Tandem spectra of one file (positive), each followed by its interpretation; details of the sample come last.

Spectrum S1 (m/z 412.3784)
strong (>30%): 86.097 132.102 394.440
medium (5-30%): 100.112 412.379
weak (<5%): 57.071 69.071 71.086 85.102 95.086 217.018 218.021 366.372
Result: C25H50NO3+; most likely C25H49NO3 as [M+H]+. No structure assigned. Class: Carboxylic acids and derivatives. Observed at 524 s.
Peak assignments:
- 412.379: C25H50NO3+ precursor
- 132.102: C6H14NO2+
- 100.112: C6H14N+
- 86.097: C5H12N+

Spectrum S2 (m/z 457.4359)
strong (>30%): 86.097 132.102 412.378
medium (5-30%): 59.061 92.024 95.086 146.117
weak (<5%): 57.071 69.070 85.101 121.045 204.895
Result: C27H57N2O3+; most likely C27H53NO3 as [M+NH4]+. No structure assigned. Class: Carboxylic acids and derivatives. Observed at 525 s.
Ranked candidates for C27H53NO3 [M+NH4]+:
- 2-(henicosanoylamino)-4-methylpentanoic acid, CCCCCCCCCCCCCCCCCCCCC(=O)NC(CC(C)C)C(=O)O (in silico): 0.17
- 2-(henicosanoylamino)-3-methylpentanoic acid, CCCCCCCCCCCCCCCCCCCCC(=O)NC(C(=O)O)C(C)CC (in silico): 0.03
- something else: 0.80
Peak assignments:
- 146.117: C7H16NO2+
- 132.102: C6H14NO2+
- 95.086: C7H11+
- 86.097: C5H12N+
- 59.061: C2H7N2+
- 57.071: C4H9+

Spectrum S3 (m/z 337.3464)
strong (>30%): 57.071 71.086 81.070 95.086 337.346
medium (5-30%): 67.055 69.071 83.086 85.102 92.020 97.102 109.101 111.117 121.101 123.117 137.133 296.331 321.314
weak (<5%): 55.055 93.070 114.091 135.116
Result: Composition C23H45O+; not identified further. Observed at 568 s.
Ranked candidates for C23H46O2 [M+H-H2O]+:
- 6-Hydroxy-4-tricosanone, CCCCCCCCCCCCCCCCCC(O)CC(=O)CCC: 0.11
- CCCCCCCCCCCCCCCCCCCC(=O)CCCO (in silico): 0.04
- something else: 0.85
Peak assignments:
- 337.346: C23H45O+ precursor
- 137.133: C10H17+
- 135.116: C10H15+
- 123.117: C9H15+
- 121.101: C9H13+
- 111.117: C8H15+
- 109.101: C8H13+
- 97.102: C7H13+
- 95.086: C7H11+
- 93.070: C7H9+
- 85.102: C6H13+
- 83.086: C6H11+
- 81.070: C6H9+
- 71.086: C5H11+
- 69.071: C5H9+
- 67.055: C5H7+
- 57.071: C4H9+
- 55.055: C4H7+

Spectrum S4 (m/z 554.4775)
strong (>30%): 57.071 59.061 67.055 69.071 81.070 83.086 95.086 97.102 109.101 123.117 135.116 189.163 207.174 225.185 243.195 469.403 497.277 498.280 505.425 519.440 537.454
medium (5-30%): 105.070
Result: C33H64NO5+; most likely C33H60O5 as [M+NH4]+. No structure assigned. Observed at 600 s.
Peak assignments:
- 537.454: C33H61O5+ loss of NH3
- 505.425: C32H57O4+ loss of CH7NO
- 243.195: C14H27O3+
- 225.185: C14H25O2+
- 207.174: C14H23O+
- 189.163: C14H21+
- 135.116: C10H15+
- 123.117: C9H15+
- 109.101: C8H13+
- 105.070: C8H9+
- 97.102: C7H13+
- 95.086: C7H11+
- 83.086: C6H11+
- 81.070: C6H9+
- 69.071: C5H9+
- 67.055: C5H7+
- 57.071: C4H9+

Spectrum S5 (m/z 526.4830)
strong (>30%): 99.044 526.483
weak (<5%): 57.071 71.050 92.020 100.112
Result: Level 4: C32H64NO4+. Observed at 642 s.
Peak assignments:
- 526.483: C32H64NO4+ precursor
- 99.044: C5H7O2+
- 71.050: C4H7O+

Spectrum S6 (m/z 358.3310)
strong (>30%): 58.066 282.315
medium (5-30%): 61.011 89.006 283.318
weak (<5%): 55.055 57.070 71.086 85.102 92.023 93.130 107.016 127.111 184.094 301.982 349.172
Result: Composition C21H44NO3+; not identified further. Observed at 647 s.
Peak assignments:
- 282.315: C19H40N+ loss of C2H4O3
- 58.066: C3H8N+
- 57.070: C4H9+

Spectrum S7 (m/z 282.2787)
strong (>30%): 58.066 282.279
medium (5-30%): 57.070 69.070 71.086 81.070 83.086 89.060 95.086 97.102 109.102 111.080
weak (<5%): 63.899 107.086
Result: Composition C18H36NO+; not identified further. Observed at 660 s.
Ranked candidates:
- CCCCCCCCCCCCCCC(=O)NC1CC1 as [M+H]+ (in silico): 0.11
- N-(2-hydroxypropyl)pentadecanamide, CCCCCCCCCCCCCCC(=O)NCC(C)O as [M+H-H2O]+: 0.04
- something else: 0.85
Peak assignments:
- 282.279: C18H36NO+ precursor
- 111.080: C7H11O+ loss of C11H25N
- 109.102: C8H13+ loss of C10H23NO
- 107.086: C8H11+ loss of C10H25NO
- 97.102: C7H13+ loss of C11H23NO
- 95.086: C7H11+ loss of C11H25NO
- 83.086: C6H11+ loss of C12H25NO
- 81.070: C6H9+
- 71.086: C5H11+
- 69.070: C5H9+
- 58.066: C3H8N+
- 57.070: C4H9+

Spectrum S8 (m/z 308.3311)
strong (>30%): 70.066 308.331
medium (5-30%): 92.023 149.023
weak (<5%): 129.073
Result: Composition C21H42N+; not identified further. This ion alone may not settle the call. Observed at 676 s.
Peak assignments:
- 308.331: C21H42N+ precursor
- 70.066: C4H8N+

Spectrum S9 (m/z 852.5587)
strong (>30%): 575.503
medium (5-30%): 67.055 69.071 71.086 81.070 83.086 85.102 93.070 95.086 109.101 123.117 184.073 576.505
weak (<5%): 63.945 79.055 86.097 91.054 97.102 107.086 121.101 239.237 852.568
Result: Fragments are those of a phosphatidylinositol. Mass fits PI 34:2, C43H79O13P, as [M+NH4]+. Observed at 689 s.
Peak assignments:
- 852.568: C43H83NO13P+ precursor
- 123.117: C9H15+
- 109.101: C8H13+
- 97.102: C7H13+
- 95.086: C7H11+
- 93.070: C7H9+
- 85.102: C6H13+
- 83.086: C6H11+
- 81.070: C6H9+
- 79.055: C6H7+
- 71.086: C5H11+
- 69.071: C5H9+
- 67.055: C5H7+

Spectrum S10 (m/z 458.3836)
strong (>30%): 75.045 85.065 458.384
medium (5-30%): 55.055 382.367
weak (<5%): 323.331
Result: Ion formula probably C26H52NO5+. Observed at 696 s.
Peak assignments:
- 458.384: C26H52NO5+ precursor
- 85.065: C5H9O+
- 75.045: C3H7O2+
- 55.055: C4H7+

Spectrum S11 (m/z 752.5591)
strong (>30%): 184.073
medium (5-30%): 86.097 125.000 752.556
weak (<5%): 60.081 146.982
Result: C43H79NO7P+; most likely C43H78NO7P as [M+H]+. No structure assigned. Class: Glycerophospholipids. Observed at 731 s.
Peak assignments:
- 752.556: C43H79NO7P+ precursor
- 184.073: C5H15NO4P+
- 125.000: C2H6O4P+
- 86.097: C5H12N+

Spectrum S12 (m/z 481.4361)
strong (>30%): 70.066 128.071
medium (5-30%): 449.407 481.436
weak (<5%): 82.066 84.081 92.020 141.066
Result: Ion formula probably C29H57N2O3+. This ion alone may not settle the call. Observed at 765 s.
Peak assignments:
- 481.436: C29H57N2O3+ precursor
- 128.071: C6H10NO2+
- 84.081: C5H10N+
- 82.066: C5H8N+
- 70.066: C4H8N+

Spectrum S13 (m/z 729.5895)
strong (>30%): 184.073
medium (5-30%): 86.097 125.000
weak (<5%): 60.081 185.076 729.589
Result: Fragments are those of a sphingomyelin. Mass fits SM 36:2;O2, C41H81N2O6P, as [M+H]+. Observed at 817 s.
Peak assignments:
- 729.589: C41H82N2O6P+ precursor
- 184.073: C5H15NO4P+
- 125.000: C2H6O4P+
- 86.097: C5H12N+

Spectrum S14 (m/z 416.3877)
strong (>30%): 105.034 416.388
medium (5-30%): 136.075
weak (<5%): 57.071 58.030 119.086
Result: C28H50NO+; most likely C28H49NO as [M+H]+. No structure assigned. Class: Benzene and substituted derivatives. Observed at 837 s.
Ranked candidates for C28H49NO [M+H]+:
- CCCCCCCCCCCCCCCCCCCCN(C)C(=O)c1ccccc1 (in silico): 0.18
- something else: 0.82
Peak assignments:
- 416.388: C28H50NO+ precursor
- 136.075: C8H10NO+
- 105.034: C7H5O+
- 58.030: C2H4NO+

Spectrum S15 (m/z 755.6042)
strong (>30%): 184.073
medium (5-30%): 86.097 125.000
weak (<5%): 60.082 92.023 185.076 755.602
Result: Level 3: SM 38:3;O2 | C43H83N2O6P | [M+H]+. Observed at 859 s.
Peak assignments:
- 755.602: C43H84N2O6P+ precursor
- 184.073: C5H15NO4P+
- 125.000: C2H6O4P+
- 86.097: C5H12N+

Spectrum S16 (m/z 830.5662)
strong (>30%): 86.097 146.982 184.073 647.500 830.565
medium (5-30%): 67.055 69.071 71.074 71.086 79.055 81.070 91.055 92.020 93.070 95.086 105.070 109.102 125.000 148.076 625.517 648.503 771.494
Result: C46H82NNaO8P+; most likely C46H82NO8P as [M+Na]+. No structure assigned. Class: Glycerophospholipids. Observed at 859 s.
Peak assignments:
- 830.565: C46H82NNaO8P+ precursor
- 771.494: C43H73NaO8P+ loss of C3H9N
- 647.500: C34H73NaO7P+ loss of C12H9NO
- 148.076: C9H10NO+
- 146.982: C2H5NaO4P+
- 109.102: C8H13+
- 105.070: C8H9+
- 95.086: C7H11+
- 93.070: C7H9+
- 91.055: C7H7+
- 86.097: C5H12N+
- 81.070: C6H9+
- 79.055: C6H7+
- 71.086: C5H11+
- 69.071: C5H9+
- 67.055: C5H7+

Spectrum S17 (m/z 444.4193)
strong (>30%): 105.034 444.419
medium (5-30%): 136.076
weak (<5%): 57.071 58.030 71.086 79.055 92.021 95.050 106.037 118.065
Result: C30H54NO+; most likely C30H53NO as [M+H]+. No structure assigned. Class: Benzene and substituted derivatives. Observed at 902 s.
Ranked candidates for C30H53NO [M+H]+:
- CCCCCCCCCCCCCCCCCCCCCCN(C)C(=O)c1ccccc1 (in silico): 0.18
- something else: 0.82
Peak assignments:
- 444.419: C30H54NO+ precursor
- 136.076: C8H10NO+
- 105.034: C7H5O+
- 71.086: C5H11+
- 58.030: C2H4NO+
- 57.071: C4H9+

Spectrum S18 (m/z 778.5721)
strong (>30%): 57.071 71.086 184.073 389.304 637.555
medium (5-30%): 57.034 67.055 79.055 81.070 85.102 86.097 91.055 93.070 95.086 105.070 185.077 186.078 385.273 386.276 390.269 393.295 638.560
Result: Ion formula probably C45H81NO7P+. Class: Glycerophospholipids. Observed at 907 s.
Peak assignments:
- 184.073: C5H15NO4P+
- 105.070: C8H9+
- 95.086: C7H11+
- 93.070: C7H9+
- 91.055: C7H7+
- 86.097: C5H12N+
- 85.102: C6H13+
- 81.070: C6H9+
- 79.055: C6H7+
- 71.086: C5H11+
- 67.055: C5H7+
- 57.071: C4H9+
- 57.034: C3H5O+

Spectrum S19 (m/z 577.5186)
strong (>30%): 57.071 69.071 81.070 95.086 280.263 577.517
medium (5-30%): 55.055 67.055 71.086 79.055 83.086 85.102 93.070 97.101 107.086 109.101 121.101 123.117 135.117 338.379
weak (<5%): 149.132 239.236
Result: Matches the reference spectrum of DG 34:1: C37H70O5, ion [M+H-H2O]+. Class: diacylglycerol. Observed at 960 s.
Peak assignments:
- 577.517: C37H69O4+ precursor
- 149.132: C11H17+
- 135.117: C10H15+
- 123.117: C9H15+
- 121.101: C9H13+
- 109.101: C8H13+
- 107.086: C8H11+
- 97.101: C7H13+
- 95.086: C7H11+
- 93.070: C7H9+
- 85.102: C6H13+
- 83.086: C6H11+
- 81.070: C6H9+
- 79.055: C6H7+
- 71.086: C5H11+
- 69.071: C5H9+
- 67.055: C5H7+
- 57.071: C4H9+
- 55.055: C4H7+

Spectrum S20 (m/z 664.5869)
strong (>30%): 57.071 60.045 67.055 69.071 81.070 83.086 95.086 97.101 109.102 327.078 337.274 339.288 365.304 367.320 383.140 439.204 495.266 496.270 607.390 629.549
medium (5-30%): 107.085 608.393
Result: Composition C41H78NO5+; not identified further. Class: Glycerolipids. Observed at 965 s.
Peak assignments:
- 337.274: C21H37O3+
- 109.102: C8H13+
- 107.085: C8H11+
- 97.101: C7H13+
- 95.086: C7H11+
- 83.086: C6H11+
- 81.070: C6H9+
- 69.071: C5H9+
- 67.055: C5H7+
- 57.071: C4H9+

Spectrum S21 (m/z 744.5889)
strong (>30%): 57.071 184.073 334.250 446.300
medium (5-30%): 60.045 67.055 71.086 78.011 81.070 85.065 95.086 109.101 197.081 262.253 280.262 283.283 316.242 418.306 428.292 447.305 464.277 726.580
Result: Level 3: PC O-34:2 | C42H82NO7P | [M+H]+. Observed at 987 s.
Peak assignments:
- 726.580: C42H81NO6P+ loss of H2O
- 464.277: C22H43NO7P+
- 428.292: C23H43NO4P+
- 334.250: C17H37NO3P+
- 262.253: C18H32N+
- 197.081: C10H13O4+
- 184.073: C5H15NO4P+
- 109.101: C8H13+
- 95.086: C7H11+
- 85.065: C5H9O+
- 81.070: C6H9+
- 71.086: C5H11+
- 67.055: C5H7+
- 60.045: C2H6NO+
- 57.071: C4H9+

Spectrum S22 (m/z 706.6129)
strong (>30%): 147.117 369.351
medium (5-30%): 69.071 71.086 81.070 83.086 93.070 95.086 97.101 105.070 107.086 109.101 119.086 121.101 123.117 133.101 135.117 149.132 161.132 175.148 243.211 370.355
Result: Lipid CE 20:4;O (C47H76O3, [M+NH4]+); chains and positions are not fixed. Observed at 1029 s.
Peak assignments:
- 369.351: C27H45+
- 243.211: C18H27+
- 175.148: C13H19+
- 161.132: C12H17+
- 149.132: C11H17+
- 147.117: C11H15+
- 135.117: C10H15+
- 133.101: C10H13+
- 123.117: C9H15+
- 121.101: C9H13+
- 119.086: C9H11+
- 109.101: C8H13+
- 107.086: C8H11+
- 105.070: C8H9+
- 97.101: C7H13+
- 95.086: C7H11+
- 93.070: C7H9+
- 83.086: C6H11+
- 81.070: C6H9+
- 71.086: C5H11+
- 69.071: C5H9+

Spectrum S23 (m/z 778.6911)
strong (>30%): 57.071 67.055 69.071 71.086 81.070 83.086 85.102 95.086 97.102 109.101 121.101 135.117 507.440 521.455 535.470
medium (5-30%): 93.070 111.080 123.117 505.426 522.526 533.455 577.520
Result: Composition C48H92NO6+; not identified further. Class: Glycerolipids. Observed at 1070 s.
Peak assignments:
- 577.520: C37H69O4+
- 522.526: C34H68NO2+
- 507.440: C32H59O4+
- 505.426: C32H57O4+
- 135.117: C10H15+
- 123.117: C9H15+
- 121.101: C9H13+
- 111.080: C7H11O+
- 109.101: C8H13+
- 97.102: C7H13+
- 95.086: C7H11+
- 93.070: C7H9+
- 85.102: C6H13+
- 83.086: C6H11+
- 81.070: C6H9+
- 71.086: C5H11+
- 69.071: C5H9+
- 67.055: C5H7+
- 57.071: C4H9+

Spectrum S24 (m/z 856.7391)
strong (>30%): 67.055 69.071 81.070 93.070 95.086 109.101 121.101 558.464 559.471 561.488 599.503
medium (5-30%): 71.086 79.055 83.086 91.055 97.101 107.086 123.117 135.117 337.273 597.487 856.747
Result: Composition C54H98NO6+; not identified further. Class: Glycerolipids. Observed at 1071 s.
Peak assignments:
- 856.747: C54H98NO6+ precursor
- 599.503: C39H67O4+
- 561.488: C36H65O4+
- 558.464: C36H62O4+•
- 135.117: C10H15+
- 123.117: C9H15+
- 121.101: C9H13+
- 109.101: C8H13+
- 107.086: C8H11+
- 97.101: C7H13+
- 95.086: C7H11+
- 93.070: C7H9+
- 91.055: C7H7+
- 83.086: C6H11+
- 81.070: C6H9+
- 79.055: C6H7+
- 71.086: C5H11+
- 69.071: C5H9+
- 67.055: C5H7+

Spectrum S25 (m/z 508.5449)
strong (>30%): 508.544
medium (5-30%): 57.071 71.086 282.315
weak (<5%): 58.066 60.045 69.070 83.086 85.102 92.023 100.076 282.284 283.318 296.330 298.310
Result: Composition C34H70NO+; not identified further. Observed at 1077 s.
Peak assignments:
- 508.544: C34H70NO+ precursor
- 298.310: C19H40NO+
- 282.315: C19H40N+
- 100.076: C5H10NO+
- 85.102: C6H13+
- 83.086: C6H11+
- 71.086: C5H11+
- 69.070: C5H9+
- 60.045: C2H6NO+
- 58.066: C3H8N+
- 57.071: C4H9+

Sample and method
Organism or sample type: Homo sapiens
Acquired on: Q-Exactive MS
Study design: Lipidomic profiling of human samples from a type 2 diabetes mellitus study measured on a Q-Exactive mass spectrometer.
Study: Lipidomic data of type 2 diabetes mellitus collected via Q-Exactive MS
Tags: metabolomics
